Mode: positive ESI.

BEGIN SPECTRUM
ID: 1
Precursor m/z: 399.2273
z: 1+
m/z 168.1019 (I 100) (C9H14NO2+)
m/z 293.1860 (I 38) (C16H25N2O3+ (loss of C7H6O))
m/z 107.0491 (I 31) (C7H7O+)
m/z 108.0807 (I 14) (C7H10N+)
m/z 275.1754 (I 14) (C16H23N2O2+ (loss of C7H8O2))
m/z 274.1439 (I 14) (C16H20NO3+ (loss of C7H11NO))
m/z 150.0914 (I 14) (C9H12NO+)
m/z 126.0914 (I 4)
m/z 399.2279 (I 3) (precursor)
m/z 180.1014 (I 2)
m/z 233.1648 (I 2)
m/z 166.0862 (I 2)
m/z 83.0856 (I 1)
END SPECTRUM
Ion C23H31N2O4+, likely [M+H]+ of C23H30N2O4; structure open. (p = 0.85). Retention time: 227 s.

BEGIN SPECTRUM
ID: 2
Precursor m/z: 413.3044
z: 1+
m/z 413.3058 (I 100) (precursor)
m/z 395.2946 (I 52) (C27H39O2+ (loss of H2O))
m/z 95.0856 (I 10) (C7H11+)
m/z 147.1167 (I 10) (C11H15+)
m/z 109.1011 (I 10) (C8H13+)
m/z 121.1011 (I 9) (C9H13+)
m/z 159.1170 (I 9) (C12H15+)
m/z 173.1326 (I 9) (C13H17+)
m/z 119.0854 (I 9) (C9H11+)
m/z 171.1166 (I 9) (C13H15+)
m/z 187.1481 (I 8) (C14H19+)
m/z 161.1324 (I 8) (C12H17+)
m/z 145.1014 (I 7) (C11H13+)
m/z 185.1324 (I 7) (C14H17+)
m/z 107.0856 (I 7) (C8H11+)
m/z 273.1852 (I 6) (C18H25O2+ (loss of C9H16O))
m/z 377.2837 (I 6) (C27H37O+ (loss of 2 H2O))
m/z 135.1169 (I 6) (C10H15+)
m/z 157.1012 (I 6) (C12H13+)
m/z 81.0700 (I 6)
m/z 101.0599 (I 6)
m/z 133.1008 (I 6) (C10H13+)
END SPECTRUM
Level 3: related to the [M+H-2H2O]+ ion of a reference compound, CC(CCC(=O)O)C1CCC2C3C(O)C(C)C4CC(O)CCC4(C)C3CC(O)C12C, with +C2H2 (+26.0157 Da). That gives C27H41O3+. The formula is firmer than the structure. Retention time: 239 s.

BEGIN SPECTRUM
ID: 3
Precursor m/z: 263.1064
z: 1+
m/z 263.1065 (I 100) (precursor)
m/z 245.0963 (I 39) (C18H13O+ (loss of H2O))
m/z 235.1114 (I 12) (C17H15O+ (loss of CO))
m/z 248.0831 (I 10) (C17H12O2+•)
m/z 135.0440 (I 8) (C8H7O2+ (loss of C10H8))
m/z 217.1012 (I 7) (C17H13+ (loss of CH2O2))
m/z 107.0487 (I 5) (C7H7O+ (loss of C11H8O))
m/z 119.0495 (I 5) (C8H7O+ (loss of C10H8O))
m/z 204.0706 (I 3)
m/z 64.9779 (I 3)
m/z 169.0653 (I 3) (C12H9O+ (loss of C6H6O))
END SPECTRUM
Ion formula C18H15O2+; adduct and structure open. (p = 1.00). Retention time: 226 s.

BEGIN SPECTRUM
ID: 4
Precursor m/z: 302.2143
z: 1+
m/z 165.1638 (I 100) (C12H21+ (loss of C4H11NO2S))
m/z 189.1637 (I 69) (C14H21+ (loss of C2H11NO2S))
m/z 95.0855 (I 38) (C7H11+)
m/z 81.0700 (I 37) (C6H9+)
m/z 109.1012 (I 37) (C8H13+ (loss of C8H19NO2S))
m/z 207.1745 (I 33) (C14H23O+ (loss of C2H9NOS))
m/z 133.1011 (I 20) (C10H13+ (loss of C6H19NO2S))
m/z 83.0857 (I 17) (C6H11+)
m/z 285.1877 (I 17) (C16H29O2S+ (loss of NH3))
m/z 67.0546 (I 16) (C5H7+)
m/z 97.1013 (I 14) (C7H13+)
m/z 69.0702 (I 14) (C5H9+)
m/z 119.0853 (I 14) (C9H11+ (loss of C7H21NO2S))
m/z 123.1168 (I 14) (C9H15+ (loss of C7H17NO2S))
m/z 147.1166 (I 12) (C11H15+ (loss of C5H17NO2S))
m/z 163.1480 (I 10) (C12H19+ (loss of C4H13NO2S))
m/z 107.0854 (I 10) (C8H11+ (loss of C8H21NO2S))
m/z 93.0699 (I 9) (C7H9+)
m/z 137.0963 (I 8) (C9H13O+ (loss of C7H19NOS))
m/z 121.1013 (I 8) (C9H13+ (loss of C7H19NO2S))
m/z 55.0548 (I 7) (C4H7+)
m/z 161.1328 (I 7) (C12H17+ (loss of C4H15NO2S))
END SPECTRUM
Ion formula probably C16H32NO2S+. (p = 0.81). Retention time: 263 s.

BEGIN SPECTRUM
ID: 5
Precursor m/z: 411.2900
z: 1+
m/z 411.2881 (I 100) (precursor)
m/z 393.2786 (I 37) (C27H37O2+ (loss of H2O))
m/z 257.1538 (I 34) (C17H21O2+ (loss of C10H18O))
m/z 95.0855 (I 13) (C7H11+)
m/z 283.1695 (I 13) (C19H23O2+ (loss of C8H16O))
m/z 147.1171 (I 9) (C11H15+)
m/z 157.1019 (I 9) (C12H13+)
m/z 145.1017 (I 9) (C11H13+)
m/z 119.0858 (I 8) (C9H11+)
m/z 93.0702 (I 8) (C7H9+)
m/z 271.1703 (I 8) (C18H23O2+ (loss of C9H16O))
m/z 179.1438 (I 8) (C12H19O+)
m/z 173.1329 (I 8) (C13H17+)
m/z 121.1016 (I 8) (C9H13+)
m/z 375.2715 (I 7)
m/z 55.0548 (I 7) (C4H7+)
m/z 161.1330 (I 7) (C12H17+)
m/z 109.1014 (I 7) (C8H13+)
m/z 197.1325 (I 7) (C15H17+)
m/z 159.1171 (I 7) (C12H15+)
m/z 135.1168 (I 7) (C10H15+)
m/z 107.0858 (I 7) (C8H11+)
END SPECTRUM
Ion formula C27H39O3+; adduct and structure open. (p = 0.95). Retention time: 247 s.

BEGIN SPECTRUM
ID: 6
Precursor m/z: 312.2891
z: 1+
m/z 312.2898 (I 100) (precursor)
m/z 254.2478 (I 56) (C16H32NO+ (loss of C3H6O))
m/z 60.0448 (I 32) (C2H6NO+)
m/z 83.0492 (I 29) (C5H7O+)
m/z 212.2372 (I 15) (C14H30N+ (loss of C5H8O2))
m/z 288.9288 (I 9)
m/z 100.0753 (I 7) (C5H10NO+)
m/z 280.9031 (I 5)
m/z 116.9768 (I 5)
m/z 206.9310 (I 5)
m/z 84.9597 (I 5)
m/z 139.9152 (I 5)
m/z 138.9822 (I 4)
END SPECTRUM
Ion formula C19H38NO2+; adduct and structure open. (p = 0.97). Retention time: 286 s.

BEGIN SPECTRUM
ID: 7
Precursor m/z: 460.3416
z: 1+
m/z 460.3428 (I 100) (precursor)
m/z 124.1120 (I 94) (C8H14N+)
m/z 142.1228 (I 53) (C8H16NO+)
m/z 238.1443 (I 13) (C13H20NO3+)
m/z 93.0698 (I 11) (C7H9+)
m/z 96.0807 (I 6) (C6H10N+)
m/z 95.0853 (I 5) (C7H11+)
m/z 457.2307 (I 4)
m/z 125.1193 (I 4)
END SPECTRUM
Ion formula C28H46NO4+; adduct and structure open. (p = 0.98). Retention time: 247 s.

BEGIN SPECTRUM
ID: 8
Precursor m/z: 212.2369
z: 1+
m/z 212.2373 (I 100) (precursor)
m/z 83.0856 (I 22) (C6H11+ (loss of C8H19N))
m/z 69.0702 (I 19) (C5H9+ (loss of C9H21N))
m/z 97.1013 (I 12) (C7H13+ (loss of C7H17N))
m/z 55.0547 (I 10) (C4H7+ (loss of C10H23N))
m/z 57.0704 (I 6) (C4H9+ (loss of C10H21N))
m/z 71.0857 (I 4) (C5H11+ (loss of C9H19N))
m/z 111.1170 (I 3) (C8H15+ (loss of C6H15N))
m/z 84.9599 (I 2)
m/z 134.0808 (I 2)
m/z 118.8987 (I 2)
m/z 96.0207 (I 1)
END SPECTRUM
Ion formula C14H30N+; adduct and structure open. (p = 1.00). Retention time: 268 s.

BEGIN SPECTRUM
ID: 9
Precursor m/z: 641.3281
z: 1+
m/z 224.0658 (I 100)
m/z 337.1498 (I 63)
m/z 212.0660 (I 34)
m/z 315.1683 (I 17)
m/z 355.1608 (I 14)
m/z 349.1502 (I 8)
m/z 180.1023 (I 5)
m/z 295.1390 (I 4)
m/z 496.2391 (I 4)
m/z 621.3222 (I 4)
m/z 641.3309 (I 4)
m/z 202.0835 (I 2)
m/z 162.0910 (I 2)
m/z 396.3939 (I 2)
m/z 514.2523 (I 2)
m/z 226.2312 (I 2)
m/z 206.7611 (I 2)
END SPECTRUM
No annotation. Retention time: 266 s.

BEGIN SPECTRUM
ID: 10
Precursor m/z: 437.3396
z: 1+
m/z 437.3423 (I 100) (precursor)
m/z 185.1325 (I 28) (C14H17+)
m/z 157.1014 (I 22) (C12H13+)
m/z 95.0853 (I 22) (C7H11+)
m/z 97.1012 (I 17) (C7H13+)
m/z 145.1014 (I 15) (C11H13+)
m/z 327.2323 (I 15) (C22H31O2+ (loss of C8H14))
m/z 109.1011 (I 14) (C8H13+)
m/z 159.1169 (I 13) (C12H15+)
m/z 171.1167 (I 12) (C13H15+)
m/z 119.0856 (I 12) (C9H11+)
m/z 173.1328 (I 11) (C13H17+)
m/z 267.2109 (I 10) (C20H27+ (loss of C10H18O2))
m/z 187.1477 (I 10) (C14H19+)
m/z 69.0703 (I 10) (C5H9+)
m/z 183.1174 (I 9) (C14H15+)
m/z 107.0856 (I 9) (C8H11+)
m/z 239.1796 (I 9) (C18H23+ (loss of C12H22O2))
m/z 149.1326 (I 9) (C11H17+)
m/z 81.0702 (I 9) (C6H9+)
m/z 135.1168 (I 8) (C10H15+)
m/z 309.2219 (I 8) (C22H29O+ (loss of C8H16O))
END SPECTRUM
Ion formula C30H45O2+; adduct and structure open. (p = 1.00). Retention time: 279 s.

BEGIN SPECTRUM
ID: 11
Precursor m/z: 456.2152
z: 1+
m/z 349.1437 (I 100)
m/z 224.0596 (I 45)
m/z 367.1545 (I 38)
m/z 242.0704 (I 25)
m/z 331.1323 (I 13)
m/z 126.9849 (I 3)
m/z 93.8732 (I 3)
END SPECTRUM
No annotation. Retention time: 267 s.

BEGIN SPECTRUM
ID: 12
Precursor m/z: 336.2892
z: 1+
m/z 236.2374 (I 100) (C16H30N+ (loss of C5H8O2))
m/z 336.2910 (I 59) (precursor)
m/z 81.0701 (I 29) (C6H9+)
m/z 67.0546 (I 24) (C5H7+)
m/z 95.0855 (I 20) (C7H11+)
m/z 83.0492 (I 20) (C5H7O+)
m/z 121.1014 (I 17) (C9H13+)
m/z 60.0448 (I 14) (C2H6NO+)
m/z 135.1168 (I 13) (C10H15+)
m/z 278.2471 (I 12) (C18H32NO+ (loss of C3H6O))
m/z 83.0856 (I 9) (C6H11+)
m/z 93.0698 (I 9) (C7H9+)
m/z 69.0702 (I 7) (C5H9+)
m/z 109.1011 (I 7) (C8H13+)
m/z 149.1326 (I 6) (C11H17+ (loss of C10H21NO2))
m/z 107.0858 (I 6) (C8H11+)
m/z 219.2116 (I 6) (C16H27+ (loss of C5H11NO2))
m/z 79.0543 (I 5) (C6H7+)
m/z 181.1655 (I 5)
m/z 185.1826 (I 5)
m/z 278.6927 (I 5)
m/z 263.1042 (I 4)
END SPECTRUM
Ion formula C21H38NO2+; adduct and structure open. (p = 0.99). Retention time: 276 s.

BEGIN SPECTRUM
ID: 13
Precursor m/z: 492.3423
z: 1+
m/z 492.3436 (I 100) (precursor)
m/z 110.0714 (I 54) (C5H8N3+)
m/z 156.0766 (I 27) (C6H10N3O2+)
m/z 432.3233 (I 13)
m/z 446.3372 (I 12) (C26H44N3O3+ (loss of CH2O2))
m/z 386.3194 (I 8) (C26H42O2+•)
m/z 95.0601 (I 7) (C5H7N2+)
m/z 346.8679 (I 5)
m/z 357.0519 (I 4)
m/z 427.3917 (I 4)
m/z 440.3144 (I 4)
m/z 212.2142 (I 4)
m/z 69.0702 (I 4) (C5H9+)
END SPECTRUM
Ion formula C27H46N3O5+; adduct and structure open. Likely class: Carboxylic acids and derivatives. (p = 0.99). Retention time: 248 s.

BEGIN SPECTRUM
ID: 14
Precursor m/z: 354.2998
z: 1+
m/z 236.2374 (I 100) (C16H30N+ (loss of C5H10O3))
m/z 336.2898 (I 22) (C21H38NO2+ (loss of H2O))
m/z 81.0700 (I 19) (C6H9+)
m/z 95.0855 (I 18) (C7H11+)
m/z 67.0545 (I 16) (C5H7+)
m/z 135.1168 (I 14) (C10H15+)
m/z 121.1012 (I 13) (C9H13+)
m/z 83.0493 (I 8) (C5H7O+)
m/z 149.1326 (I 6) (C11H17+)
m/z 93.0699 (I 6) (C7H9+)
m/z 123.1168 (I 5) (C9H15+)
m/z 107.0857 (I 5) (C8H11+)
m/z 140.1433 (I 5) (C9H18N+)
m/z 109.1012 (I 5) (C8H13+)
m/z 137.1326 (I 4) (C10H17+)
m/z 69.0702 (I 4) (C5H9+)
m/z 83.0858 (I 4)
m/z 278.2489 (I 4)
m/z 79.0545 (I 3)
m/z 219.2116 (I 3)
m/z 56.0500 (I 3)
m/z 124.1123 (I 3)
END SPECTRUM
Ion C21H40NO3+, likely [M+H]+ of C21H39NO3; structure open. (p = 0.90). Retention time: 261 s.

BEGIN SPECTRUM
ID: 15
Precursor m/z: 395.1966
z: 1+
m/z 289.1545 (I 100) (C16H21N2O3+ (loss of C7H6O))
m/z 107.0492 (I 44) (C7H7O+)
m/z 229.1341 (I 31) (C14H17N2O+ (loss of C9H10O3))
m/z 395.1965 (I 8) (precursor)
m/z 271.1443 (I 6) (C16H19N2O2+ (loss of C7H8O2))
m/z 152.0707 (I 5) (C8H10NO2+)
m/z 272.1288 (I 4)
m/z 234.2229 (I 4)
m/z 271.1190 (I 4)
m/z 288.1540 (I 2)
m/z 217.1937 (I 2)
m/z 174.0916 (I 2)
m/z 112.0051 (I 2)
m/z 95.0860 (I 2)
m/z 171.0238 (I 2)
m/z 173.1324 (I 2)
END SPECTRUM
Ion C23H27N2O4+, likely [M+H]+ of C23H26N2O4; structure open. (p = 0.96). Retention time: 244 s.

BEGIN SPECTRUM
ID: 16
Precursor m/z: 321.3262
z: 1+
m/z 304.2995 (I 100) (C21H38N+ (loss of NH3))
m/z 84.0809 (I 99) (C5H10N+)
m/z 86.0966 (I 63) (C5H12N+)
m/z 321.3257 (I 27) (precursor)
m/z 126.9702 (I 6)
END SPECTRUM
Ion formula C21H41N2+; adduct and structure open. (p = 0.99). Retention time: 247 s.

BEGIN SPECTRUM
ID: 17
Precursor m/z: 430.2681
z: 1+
m/z 180.1020 (I 100) (C10H14NO2+)
m/z 305.1857 (I 23) (C17H25N2O3+ (loss of C7H11NO))
m/z 168.1020 (I 16) (C9H14NO2+)
m/z 126.0914 (I 13) (C7H12NO+)
m/z 430.2673 (I 11) (precursor)
m/z 166.0866 (I 8) (C9H12NO2+)
m/z 138.0912 (I 7) (C8H12NO+)
m/z 83.0855 (I 6) (C6H11+)
m/z 245.1649 (I 5) (C15H21N2O+ (loss of C9H15NO3))
m/z 287.1754 (I 5) (C17H23N2O2+ (loss of C7H13NO2))
m/z 162.0911 (I 5) (C10H12NO+)
m/z 242.1553 (I 4)
m/z 420.8123 (I 4)
m/z 370.2492 (I 4) (C22H32N3O2+ (loss of C2H4O2))
m/z 209.1359 (I 4)
m/z 293.1876 (I 4)
m/z 337.2517 (I 4)
m/z 108.0803 (I 4)
m/z 321.0099 (I 4)
m/z 150.0916 (I 3)
m/z 237.0358 (I 3)
END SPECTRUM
Ion formula C24H36N3O4+; adduct and structure open. (p = 0.96). Retention time: 237 s.

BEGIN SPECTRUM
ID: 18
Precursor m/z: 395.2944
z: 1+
m/z 395.2953 (I 100) (precursor)
m/z 95.0853 (I 22) (C7H11+)
m/z 185.1325 (I 19) (C14H17+)
m/z 145.1012 (I 19) (C11H13+)
m/z 285.1846 (I 18) (C19H25O2+ (loss of C8H14))
m/z 249.1637 (I 15) (C19H21+ (loss of C8H18O2))
m/z 171.1165 (I 12) (C13H15+)
m/z 157.1010 (I 12) (C12H13+)
m/z 109.1013 (I 11) (C8H13+)
m/z 159.1169 (I 11) (C12H15+)
m/z 377.2842 (I 9) (C27H37O+ (loss of H2O))
m/z 173.1330 (I 9) (C13H17+)
m/z 121.1012 (I 8) (C9H13+)
m/z 201.1638 (I 8) (C15H21+ (loss of C12H18O2))
m/z 187.1482 (I 8) (C14H19+)
m/z 107.0854 (I 8) (C8H11+)
m/z 161.1326 (I 8) (C12H17+)
m/z 299.2004 (I 7) (C20H27O2+ (loss of C7H12))
m/z 239.1792 (I 7) (C18H23+ (loss of C9H16O2))
m/z 199.1480 (I 7) (C15H19+ (loss of C12H20O2))
m/z 133.1016 (I 7) (C10H13+)
m/z 359.2737 (I 6) (C27H35+ (loss of 2 H2O))
END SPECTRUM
Ion formula probably C27H39O2+. (p = 0.69). Retention time: 238 s.

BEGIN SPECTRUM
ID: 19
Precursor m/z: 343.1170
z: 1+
m/z 283.0962 (I 100) (C17H15O4+ (loss of C2H4O2))
m/z 343.1179 (I 45) (precursor)
m/z 297.1124 (I 20) (C18H17O4+ (loss of CH2O2))
m/z 325.1060 (I 17) (C19H17O5+ (loss of H2O))
m/z 182.1902 (I 13)
m/z 183.1936 (I 6)
m/z 315.1226 (I 5) (C18H19O5+ (loss of CO))
m/z 254.0711 (I 5)
m/z 268.0734 (I 4)
m/z 147.0624 (I 4)
m/z 172.8524 (I 3)
m/z 141.1834 (I 3)
m/z 137.8986 (I 3)
END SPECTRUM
Ion formula C19H19O6+; adduct and structure open. (p = 1.00). Retention time: 242 s.

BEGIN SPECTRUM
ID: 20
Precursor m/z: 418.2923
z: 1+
m/z 125.0209 (I 100) (C4H6NaO3+)
m/z 183.0628 (I 79) (C7H12NaO4+)
m/z 418.2924 (I 21) (precursor)
m/z 258.2197 (I 4) (C16H29NNa+ (loss of C7H12O4))
m/z 358.2718 (I 3)
m/z 316.2611 (I 3)
m/z 165.0522 (I 2)
m/z 401.2653 (I 1)
END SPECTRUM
Ion formula C23H41NNaO4+; adduct and structure open. This ion alone may not settle the call. (p = 0.92). Retention time: 280 s.

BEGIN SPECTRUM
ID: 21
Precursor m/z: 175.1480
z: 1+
m/z 175.1482 (I 100) (precursor)
m/z 133.1011 (I 30) (C10H13+ (loss of C3H6))
m/z 119.0855 (I 27) (C9H11+ (loss of C4H8))
m/z 81.0700 (I 24) (C6H9+ (loss of C7H10))
m/z 147.1168 (I 22) (C11H15+ (loss of C2H4))
m/z 105.0699 (I 20) (C8H9+ (loss of C5H10))
m/z 93.0699 (I 17) (C7H9+ (loss of C6H10))
m/z 95.0855 (I 15) (C7H11+ (loss of C6H8))
m/z 91.0542 (I 9) (C7H7+ (loss of C6H12))
m/z 107.0854 (I 6) (C8H11+ (loss of C5H8))
m/z 79.0544 (I 4) (C6H7+ (loss of C7H12))
m/z 67.0545 (I 3) (C5H7+ (loss of C8H12))
m/z 109.1011 (I 3) (C8H13+ (loss of C5H6))
m/z 157.1012 (I 2)
m/z 69.0700 (I 1) (C5H9+ (loss of C8H10))
m/z 55.0547 (I 1) (C4H7+ (loss of C9H12))
m/z 83.0859 (I 1)
m/z 121.1011 (I 1)
m/z 131.0852 (I 1)
m/z 77.9914 (I 1)
m/z 85.0496 (I 1)
END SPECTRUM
Ion formula C13H19+; adduct and structure open. (p = 1.00). Retention time: 292 s.

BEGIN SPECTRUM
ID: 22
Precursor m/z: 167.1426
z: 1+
m/z 167.1431 (I 100) (precursor)
m/z 149.1325 (I 78) (C11H17+ (loss of H2O))
m/z 69.0702 (I 41) (C5H9+ (loss of C6H10O))
m/z 83.0857 (I 39) (C6H11+ (loss of C5H8O))
m/z 93.0699 (I 28) (C7H9+ (loss of C4H10O))
m/z 107.0855 (I 27) (C8H11+ (loss of C3H8O))
m/z 81.0700 (I 23) (C6H9+ (loss of C5H10O))
m/z 95.0855 (I 22) (C7H11+ (loss of C4H8O))
m/z 121.1011 (I 19) (C9H13+ (loss of C2H6O))
m/z 109.1012 (I 19) (C8H13+ (loss of C3H6O))
m/z 84.9598 (I 17)
m/z 111.0804 (I 15) (C7H11O+ (loss of C4H8))
m/z 55.0547 (I 12) (C4H7+ (loss of C7H12O))
m/z 97.0648 (I 11) (C6H9O+ (loss of C5H10))
m/z 123.1167 (I 10) (C9H15+ (loss of C2H4O))
m/z 67.0546 (I 9) (C5H7+ (loss of C6H12O))
m/z 57.0340 (I 9) (C3H5O+ (loss of C8H14))
m/z 71.0494 (I 8) (C4H7O+ (loss of C7H12))
m/z 97.1012 (I 7) (C7H13+ (loss of C4H6O))
m/z 56.9653 (I 7)
m/z 85.0649 (I 6) (C5H9O+ (loss of C6H10))
m/z 125.0961 (I 6) (C8H13O+ (loss of C3H6))
END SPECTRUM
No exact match. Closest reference: Citronellic acid, CC(C)=CCCC(C)CC(=O)O ([M+H-H2O]+ 153.1274), shifted by +14.0157 (+CH2). Ion formula C11H19O+. Probably one more CH2 (methylated form or homolog); the site is not known. Retention time: 233 s.

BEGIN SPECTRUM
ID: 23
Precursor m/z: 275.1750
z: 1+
m/z 150.0914 (I 100) (C9H12NO+ (loss of C7H11NO))
m/z 126.0913 (I 28) (C7H12NO+ (loss of C9H11NO))
m/z 275.1744 (I 22) (precursor)
m/z 83.0858 (I 14) (C6H11+ (loss of C10H12N2O2))
m/z 108.0809 (I 11) (C7H10N+ (loss of C9H13NO2))
m/z 55.0547 (I 9) (C4H7+)
m/z 108.0525 (I 7)
m/z 257.1538 (I 5)
m/z 125.0838 (I 5)
m/z 107.0492 (I 5) (C7H7O+ (loss of C9H16N2O))
m/z 233.1657 (I 4) (C14H21N2O+ (loss of C2H2O))
m/z 58.9146 (I 4)
END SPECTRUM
Ion C16H23N2O2+, likely [M+H]+ of C16H22N2O2; structure open. (p = 0.71). Retention time: 226 s.

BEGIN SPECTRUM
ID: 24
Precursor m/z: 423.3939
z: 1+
m/z 128.1070 (I 100) (C7H14NO+)
m/z 86.0966 (I 91) (C5H12N+)
m/z 84.0809 (I 75) (C5H10N+)
m/z 145.1335 (I 41) (C7H17N2O+)
m/z 103.1229 (I 29) (C5H15N2+)
m/z 423.3934 (I 17) (precursor)
m/z 127.1232 (I 8) (C7H15N2+)
m/z 405.3862 (I 6)
m/z 303.2702 (I 5)
m/z 145.1023 (I 3)
m/z 284.9360 (I 3)
m/z 201.0777 (I 3)
m/z 67.9602 (I 3)
m/z 119.0858 (I 3)
m/z 287.1147 (I 2)
m/z 60.0448 (I 2)
END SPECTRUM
Ion formula probably C26H51N2O2+. (p = 0.72). Retention time: 271 s.

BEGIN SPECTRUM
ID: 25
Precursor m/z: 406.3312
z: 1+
m/z 113.0596 (I 100) (C6H9O2+)
m/z 406.3311 (I 26) (precursor)
m/z 347.2578 (I 24) (C22H35O3+ (loss of C3H9N))
m/z 95.0855 (I 4)
m/z 141.0546 (I 2)
m/z 81.0698 (I 2)
m/z 240.8380 (I 2)
m/z 123.1167 (I 2)
m/z 309.2134 (I 2)
m/z 334.1430 (I 2)
m/z 73.0285 (I 2)
m/z 209.9479 (I 2)
m/z 104.1364 (I 1)
m/z 59.9487 (I 1)
END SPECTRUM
Ion C25H44NO3+, likely [M]+ of C25H44NO3; structure open. (p = 0.72). Retention time: 291 s.

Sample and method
Species: Homo sapiens
Instrument: Q Exactive
Treatment: Rox diet
Material: feces
Time: 14 days after diet start
Clinical group: rheumatoid arthritis
Title: Pilot Data - Human Rheumatoid arthritis
MassIVE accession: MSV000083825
